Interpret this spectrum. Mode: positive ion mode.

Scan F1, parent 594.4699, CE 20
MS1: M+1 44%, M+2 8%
397.381/100% (C29H49+),
398.377/29% (C28H48N+),
147.117/18% (C11H15+),
398.394/17%,
135.119/14%,
175.145/11%,
161.132/11% (C12H17+),
109.101/9% (C8H13+),
149.132/9% (C11H17+),
215.178/8% (C16H23+),
203.179/8% (C15H23+),
177.165/7% (C13H21+),
399.397/5%,
201.158/5%,
258.299/5%,
189.165/4% (C14H21+),
175.154/4%,
301.281/4%,
257.212/4%,
123.117/4%,
119.086/4%,
121.106/3%,
261.263/3%,
173.134/3%,
165.162/3%,
257.233/3%,
187.136/3%,
107.091/3%,
273.252/3%,
162.141/3%,
243.206/3%,
109.027/2%,
137.135/2%,
151.151/2%,
145.052/2%,
207.220/2%
-> The ion is C35H64NO6+. Class: Steroids and steroid derivatives. tR 3.4 min.

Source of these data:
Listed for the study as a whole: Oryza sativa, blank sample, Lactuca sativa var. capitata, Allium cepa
Instrument: Waters Xevo G2 Q-Tof
Sample: tissue: calyx; organism: Fragaria x ananassa
Title: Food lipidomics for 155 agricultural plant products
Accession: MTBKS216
